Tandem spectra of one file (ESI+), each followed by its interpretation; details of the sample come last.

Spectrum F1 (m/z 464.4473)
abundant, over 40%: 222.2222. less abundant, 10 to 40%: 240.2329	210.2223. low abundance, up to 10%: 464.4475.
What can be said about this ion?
The ion is C30H58NO2+. (p = 1.00). Retention time: 16.9 min.
Peak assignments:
  210.2223: C14H28N+
  222.2222: C15H28N+
  240.2329: C15H30NO+
  464.4475: precursor

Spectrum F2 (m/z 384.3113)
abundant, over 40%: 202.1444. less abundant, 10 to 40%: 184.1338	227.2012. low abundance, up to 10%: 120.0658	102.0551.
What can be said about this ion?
The ion is C22H42NO4+. (p = 0.98). Retention time: 9.1 min.
Peak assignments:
  102.0551: C4H8NO2+
  120.0658: C4H10NO3+
  184.1338: C10H18NO2+
  202.1444: C10H20NO3+
  227.2012: C14H27O2+

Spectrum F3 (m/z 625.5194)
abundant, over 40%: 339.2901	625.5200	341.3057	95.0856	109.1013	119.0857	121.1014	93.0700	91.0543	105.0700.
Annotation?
Tentative composition C41H69O4+. Class: Glycerolipids. (p = 0.79). Retention time: 16.2 min.
Peak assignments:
  91.0543: C7H7+
  93.0700: C7H9+
  95.0856: C7H11+
  105.0700: C8H9+
  109.1013: C8H13+
  119.0857: C9H11+
  121.1014: C9H13+
  339.2901: C21H39O3+
  341.3057: C21H41O3+
  625.5200: precursor

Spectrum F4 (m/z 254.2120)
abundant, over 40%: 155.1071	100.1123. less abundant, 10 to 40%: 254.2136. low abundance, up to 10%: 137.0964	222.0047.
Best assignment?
The ion is C15H28NO2+. (p = 0.99). Retention time: 4.5 min.
Peak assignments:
  100.1123: C6H14N+
  137.0964: C9H13O+
  155.1071: C9H15O2+
  254.2136: precursor

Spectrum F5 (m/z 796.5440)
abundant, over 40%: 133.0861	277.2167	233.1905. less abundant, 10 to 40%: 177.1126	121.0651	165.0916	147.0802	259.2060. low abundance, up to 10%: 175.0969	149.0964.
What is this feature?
Ion C40H78NO14+, likely [M+NH4]+ of C40H74O14; structure open. (p = 0.90). Retention time: 5.6 min.
Chance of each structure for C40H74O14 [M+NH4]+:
  Triton X-100.13, CC(C)(C)CC(C)(C)c1ccc(OCCOCCOCCOCCOCCOCCOCCOCCOCCOCCOCCOCCOCCO)cc1 (0.46)
  CCCCCCCCc1ccc(OCCOCCOCCOCCOCCOCCOCCOCCOCCOCCOCCOCCOCCO)cc1 (0.13)
  not listed (0.41)
Peak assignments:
  121.0651: C8H9O+
  133.0861: C6H13O3+
  147.0802: C10H11O+
  149.0964: C10H13O+
  165.0916: C10H13O2+
  175.0969: C8H15O4+
  177.1126: C8H17O4+
  233.1905: C16H25O+
  259.2060: C18H27O+
  277.2167: C18H29O2+

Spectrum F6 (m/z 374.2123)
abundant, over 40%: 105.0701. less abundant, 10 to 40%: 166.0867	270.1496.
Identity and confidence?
The ion is C25H28NO2+. (p = 0.98). Retention time: 6.9 min.
Peak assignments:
  105.0701: C8H9+
  166.0867: C9H12NO2+
  270.1496: C17H20NO2+

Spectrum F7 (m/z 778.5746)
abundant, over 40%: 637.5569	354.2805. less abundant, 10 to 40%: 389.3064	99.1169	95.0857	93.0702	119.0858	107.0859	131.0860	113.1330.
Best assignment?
Ion C45H81NO7P+, likely [M+H]+ of C45H80NO7P; structure open. Class: Glycerophospholipids. (p = 0.99). Retention time: 22.1 min.
Peak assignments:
  93.0702: C7H9+
  95.0857: C7H11+
  99.1169: C7H15+
  107.0859: C8H11+
  113.1330: C8H17+
  119.0858: C9H11+
  131.0860: C10H11+
  354.2805: C24H36NO+
  389.3064: C25H41O3+
  637.5569: C43H73O3+

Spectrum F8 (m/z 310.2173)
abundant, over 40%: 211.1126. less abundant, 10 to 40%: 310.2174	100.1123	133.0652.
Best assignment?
Ion C21H28NO+, likely [M+H]+ of C21H27NO; structure open. (p = 0.94). Retention time: 7.5 min.
Peak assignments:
  100.1123: C6H14N+
  133.0652: C9H9O+
  211.1126: C15H15O+
  310.2174: precursor

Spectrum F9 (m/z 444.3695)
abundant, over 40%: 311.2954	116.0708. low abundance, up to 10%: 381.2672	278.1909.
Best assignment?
Ion C25H50NO5+, likely [M+H]+ of C25H49NO5; structure open. (p = 0.96). Retention time: 13.8 min.
Peak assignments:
  116.0708: C5H10NO2+
  311.2954: C20H39O2+

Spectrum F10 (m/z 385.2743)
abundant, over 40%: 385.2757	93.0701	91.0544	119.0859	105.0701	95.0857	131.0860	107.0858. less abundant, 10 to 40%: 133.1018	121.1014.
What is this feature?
The ion is C25H37O3+. (p = 1.00). Retention time: 11.9 min.
Peak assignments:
  91.0544: C7H7+
  93.0701: C7H9+
  95.0857: C7H11+
  105.0701: C8H9+
  107.0858: C8H11+
  119.0859: C9H11+
  121.1014: C9H13+
  131.0860: C10H11+
  133.1018: C10H13+
  385.2757: precursor

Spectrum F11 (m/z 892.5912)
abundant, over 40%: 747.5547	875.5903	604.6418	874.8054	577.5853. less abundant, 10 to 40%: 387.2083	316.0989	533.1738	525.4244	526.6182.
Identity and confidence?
No annotation. Retention time: 18.0 min.

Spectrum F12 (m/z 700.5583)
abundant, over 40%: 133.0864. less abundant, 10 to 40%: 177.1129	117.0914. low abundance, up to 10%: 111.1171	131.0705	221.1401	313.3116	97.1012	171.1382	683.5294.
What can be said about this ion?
Ion C36H78NO11+, likely [M+NH4]+ of C36H74O11; structure open. Class: Organooxygen compounds. (p = 0.96). Retention time: 10.2 min.
Chance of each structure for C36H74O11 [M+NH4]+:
  CCCCCCCCCCCCCCCCOCCOCCOCCOCCOCCOCCOCCOCCOCCOCCO (0.50)
  not listed (0.50)
Peak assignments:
  97.1012: C7H13+
  111.1171: C8H15+
  117.0914: C6H13O2+
  131.0705: C6H11O3+
  133.0864: C6H13O3+
  171.1382: C10H19O2+
  177.1129: C8H17O4+
  313.3116: C20H41O2+
  683.5294: C36H75O11+

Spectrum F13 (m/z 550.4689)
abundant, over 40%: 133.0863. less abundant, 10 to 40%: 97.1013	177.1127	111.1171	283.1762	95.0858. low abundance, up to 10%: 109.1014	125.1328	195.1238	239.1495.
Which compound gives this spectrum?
Ion C30H64NO7+, likely [M+NH4]+ of C30H60O7; structure open. Class: Organooxygen compounds. (p = 0.98). Retention time: 11.3 min.
Chance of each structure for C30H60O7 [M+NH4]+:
  CCCCCCCCC=CCCCCCCCCOCCOCCOCCOCCOCCOCCO (0.48)
  not listed (0.52)
Peak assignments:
  95.0858: C7H11+
  97.1013: C7H13+
  109.1014: C8H13+
  111.1171: C8H15+
  125.1328: C9H17+
  195.1238: C8H19O5+
  239.1495: C10H23O6+
  283.1762: C12H27O7+

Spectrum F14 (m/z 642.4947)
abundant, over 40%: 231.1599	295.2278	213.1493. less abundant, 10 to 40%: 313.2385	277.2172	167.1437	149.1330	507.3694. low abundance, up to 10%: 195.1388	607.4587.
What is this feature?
Ion C36H68NO8+, likely [M+NH4]+ of C36H64O8; structure open. (p = 0.93). Retention time: 11.5 min.
Peak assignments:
  149.1330: C11H17+
  167.1437: C11H19O+
  195.1388: C12H19O2+
  213.1493: C12H21O3+
  231.1599: C12H23O4+
  277.2172: C18H29O2+
  295.2278: C18H31O3+
  313.2385: C18H33O4+
  607.4587: C36H63O7+

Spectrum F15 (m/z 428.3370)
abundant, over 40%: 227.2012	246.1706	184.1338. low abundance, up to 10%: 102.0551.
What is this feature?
Level 4: C24H46NO5+. Retention time: 8.7 min.
Peak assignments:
  102.0551: C4H8NO2+
  184.1338: C10H18NO2+
  227.2012: C14H27O2+
  246.1706: C12H24NO4+

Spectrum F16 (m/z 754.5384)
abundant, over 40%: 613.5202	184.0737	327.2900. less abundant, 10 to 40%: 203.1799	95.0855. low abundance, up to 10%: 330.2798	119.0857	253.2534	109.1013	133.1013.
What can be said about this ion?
The ion is C42H77NO8P+. Class: Glycerophospholipids. (p = 1.00). Retention time: 20.6 min.
Peak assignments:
  95.0855: C7H11+
  109.1013: C8H13+
  119.0857: C9H11+
  133.1013: C10H13+
  184.0737: C5H15NO4P+
  203.1799: C15H23+
  253.2534: C17H33O+
  327.2900: C20H39O3+
  330.2798: C22H36NO+
  613.5202: C40H69O4+

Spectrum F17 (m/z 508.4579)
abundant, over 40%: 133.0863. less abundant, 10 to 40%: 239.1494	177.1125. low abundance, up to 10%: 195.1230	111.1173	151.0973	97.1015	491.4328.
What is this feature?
Ion C28H62NO6+, likely [M+NH4]+ of C28H58O6; structure open. (p = 0.96). Retention time: 13.7 min.
Chance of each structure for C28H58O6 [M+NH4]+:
  2-[2-[2-[2-(2-octadecoxyethoxy)ethoxy]ethoxy]ethoxy]ethanol, CCCCCCCCCCCCCCCCCCOCCOCCOCCOCCOCCO (0.50)
  CCCCCCCCCCCCCCCCCCC(O)COCCOCCOCCOCCO (0.03)
  not listed (0.47)
Peak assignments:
  97.1015: C7H13+
  111.1173: C8H15+
  151.0973: C6H15O4+
  195.1230: C8H19O5+
  239.1494: C10H23O6+
  491.4328: C28H59O6+

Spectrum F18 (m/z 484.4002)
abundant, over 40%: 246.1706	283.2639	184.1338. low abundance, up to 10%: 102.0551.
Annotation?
The ion is C28H54NO5+. (p = 0.98). Retention time: 12.8 min.
Peak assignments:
  102.0551: C4H8NO2+
  184.1338: C10H18NO2+
  246.1706: C12H24NO4+
  283.2639: C18H35O2+

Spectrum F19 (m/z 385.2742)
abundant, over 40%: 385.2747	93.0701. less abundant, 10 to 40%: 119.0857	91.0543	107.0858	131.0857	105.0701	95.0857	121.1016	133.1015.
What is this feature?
The ion is C25H37O3+. (p = 1.00). Retention time: 14.0 min.
Peak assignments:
  91.0543: C7H7+
  93.0701: C7H9+
  95.0857: C7H11+
  105.0701: C8H9+
  107.0858: C8H11+
  119.0857: C9H11+
  121.1016: C9H13+
  131.0857: C10H11+
  133.1015: C10H13+
  385.2747: precursor

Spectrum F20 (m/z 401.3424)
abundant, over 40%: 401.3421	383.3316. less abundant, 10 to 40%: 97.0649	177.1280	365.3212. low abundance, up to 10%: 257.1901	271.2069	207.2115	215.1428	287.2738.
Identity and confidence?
Tentative: 7-alpha-hydroxy-4-cholesten-3-one (C27H44O2, [M+H]+), CC(C)CCCC(C)C1CCC2C3C(O)CC4=CC(=O)CCC4(C)C3CCC12C, or a close isomer. Could also be 7alpha-Hydroxy-4-cholesten-3-one (CC(C)CCCC(C)C1CCC2C3C(O)C=C4CC(=O)CCC4(C)C3CCC12C). (Lipids and lipid-like molecules / Steroids and steroid derivatives). Retention time: 11.7 min.
Peak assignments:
  97.0649: C6H9O+
  177.1280: C12H17O+
  207.2115: C15H27+
  257.1901: C18H25O+
  271.2069: C19H27O+
  287.2738: C21H35+
  365.3212: C27H41+
  383.3316: C27H43O+
  401.3421: precursor

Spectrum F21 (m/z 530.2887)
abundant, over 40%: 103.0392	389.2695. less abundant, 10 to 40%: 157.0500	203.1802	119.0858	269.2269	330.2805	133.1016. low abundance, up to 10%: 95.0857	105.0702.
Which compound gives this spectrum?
Ion C26H45NO8P+, likely [M+H]+ of C26H44NO8P; structure open. Class: Glycerophospholipids. (p = 0.98). Retention time: 7.0 min.
Chance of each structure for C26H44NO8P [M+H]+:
  CCCCCC=CCC=CCC=CCC=CCCCC(=O)OCC(COP(=O)(O)OCCN)OC=O (in silico) (0.07)
  CCCCCC=CCC=CCC=CCC=CCCCC(=O)OC(COC=O)COP(=O)(O)OCCN (in silico) (0.06)
  not listed (0.87)
Peak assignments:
  95.0857: C7H11+
  103.0392: C4H7O3+
  105.0702: C8H9+
  119.0858: C9H11+
  133.1016: C10H13+
  157.0500: C7H9O4+
  203.1802: C15H23+
  269.2269: C20H29+
  330.2805: C22H36NO+
  389.2695: C24H37O4+

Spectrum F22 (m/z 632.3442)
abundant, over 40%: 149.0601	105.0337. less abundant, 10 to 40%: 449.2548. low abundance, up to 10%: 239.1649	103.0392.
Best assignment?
Ion C34H50NO10+, likely [M+NH4]+ of C34H46O10; structure open. Class: Benzene and substituted derivatives. (p = 0.95). Retention time: 6.3 min.
Chance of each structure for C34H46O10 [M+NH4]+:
  O=C(CCCCCCCCCCC(=O)OCCOCCOC(=O)c1ccccc1)OCCOCCOC(=O)c1ccccc1 (in silico) (0.21)
  not listed (0.79)
Peak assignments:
  103.0392: C4H7O3+
  105.0337: C7H5O+
  149.0601: C9H9O2+
  239.1649: C14H23O3+
  449.2548: C25H37O7+

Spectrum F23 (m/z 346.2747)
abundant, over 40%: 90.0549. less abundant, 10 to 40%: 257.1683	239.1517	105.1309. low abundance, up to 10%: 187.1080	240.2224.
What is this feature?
The ion is C22H36NO2+. (p = 0.90). Retention time: 7.5 min.
Peak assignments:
  90.0549: C3H8NO2+

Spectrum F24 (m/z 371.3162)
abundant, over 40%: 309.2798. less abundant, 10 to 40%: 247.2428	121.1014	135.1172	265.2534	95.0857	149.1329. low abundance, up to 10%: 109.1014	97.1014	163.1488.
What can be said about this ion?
Ion C22H43O4+, likely [M+H]+ of C22H42O4; structure open. Class: Fatty Acyls. (p = 1.00). Retention time: 10.8 min.
Chance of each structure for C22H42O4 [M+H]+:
  2-(2-hydroxyethoxy)ethyl (Z)-octadec-9-enoate, CCCCCCCCC=CCCCCCCCC(=O)OCCOCCO (0.48)
  not listed (0.52)
Peak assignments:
  95.0857: C7H11+
  97.1014: C7H13+
  109.1014: C8H13+
  121.1014: C9H13+
  135.1172: C10H15+
  149.1329: C11H17+
  163.1488: C12H19+
  265.2534: C18H33O+
  309.2798: C20H37O2+

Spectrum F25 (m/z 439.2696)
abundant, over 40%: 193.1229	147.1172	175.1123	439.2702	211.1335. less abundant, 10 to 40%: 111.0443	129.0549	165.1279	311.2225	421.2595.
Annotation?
The ion is C24H39O7+. (p = 0.96). Retention time: 4.8 min.
Peak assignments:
  111.0443: C6H7O2+
  129.0549: C6H9O3+
  147.1172: C11H15+
  165.1279: C11H17O+
  175.1123: C12H15O+
  193.1229: C12H17O2+
  211.1335: C12H19O3+
  311.2225: C18H31O4+
  421.2595: C24H37O6+
  439.2702: precursor

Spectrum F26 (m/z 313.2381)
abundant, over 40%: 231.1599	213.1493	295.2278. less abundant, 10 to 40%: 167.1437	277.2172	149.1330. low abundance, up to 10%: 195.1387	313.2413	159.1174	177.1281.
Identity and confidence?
The ion is C18H33O4+. (p = 1.00). Retention time: 7.0 min.
Chance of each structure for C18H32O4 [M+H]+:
  C=CCCCCOC(=O)CCCCCCCCCCC(=O)O (in silico) (0.07)
  1,8-dioxacycloicosane-9,20-dione, O=C1CCCCCCCCCCC(=O)OCCCCCCO1 (0.05)
  not listed (0.88)
Peak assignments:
  149.1330: C11H17+
  159.1174: C12H15+
  167.1437: C11H19O+
  195.1387: C12H19O2+
  213.1493: C12H21O3+
  231.1599: C12H23O4+
  277.2172: C18H29O2+
  295.2278: C18H31O3+
  313.2413: precursor

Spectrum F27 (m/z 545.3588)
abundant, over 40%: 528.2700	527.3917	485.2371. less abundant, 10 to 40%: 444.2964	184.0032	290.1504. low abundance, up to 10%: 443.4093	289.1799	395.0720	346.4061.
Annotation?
Unknown. Retention time: 6.8 min.

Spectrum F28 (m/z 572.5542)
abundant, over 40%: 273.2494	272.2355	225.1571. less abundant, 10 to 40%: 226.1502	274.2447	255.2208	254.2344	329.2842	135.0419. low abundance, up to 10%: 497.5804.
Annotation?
Unassigned. Retention time: 16.6 min.

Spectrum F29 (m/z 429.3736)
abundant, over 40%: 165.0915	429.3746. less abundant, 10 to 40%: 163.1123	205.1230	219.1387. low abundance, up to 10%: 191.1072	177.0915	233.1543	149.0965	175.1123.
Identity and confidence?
The ion is C29H49O2+. Class: Prenol lipids. (p = 0.91). Retention time: 16.3 min.
Peak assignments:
  149.0965: C10H13O+
  163.1123: C11H15O+
  165.0915: C10H13O2+
  175.1123: C12H15O+
  177.0915: C11H13O2+
  191.1072: C12H15O2+
  205.1230: C13H17O2+
  219.1387: C14H19O2+
  233.1543: C15H21O2+
  429.3746: precursor

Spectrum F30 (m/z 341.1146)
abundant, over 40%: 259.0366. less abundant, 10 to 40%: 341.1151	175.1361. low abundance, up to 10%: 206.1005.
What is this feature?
Ion C19H21N2S2+, likely [M+H]+ of C19H20N2S2; structure open. Class: Benzothiazoles. (p = 0.98). Retention time: 9.1 min.
Chance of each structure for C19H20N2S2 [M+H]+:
  c1ccc2sc(Sc3ccc(NC4CCCCC4)cc3)nc2c1 (in silico) (0.16)
  not listed (0.84)
Peak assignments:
  175.1361: C12H17N+•
  206.1005: C12H16NS+
  259.0366: C13H11N2S2+
  341.1151: precursor

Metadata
Source: Homo sapiens
Mass spectrometer: LTQ Orbitrap Velos
Sample metadata: treatment: mock infection; material: cells; strain: HEK293T-ACE2
Title: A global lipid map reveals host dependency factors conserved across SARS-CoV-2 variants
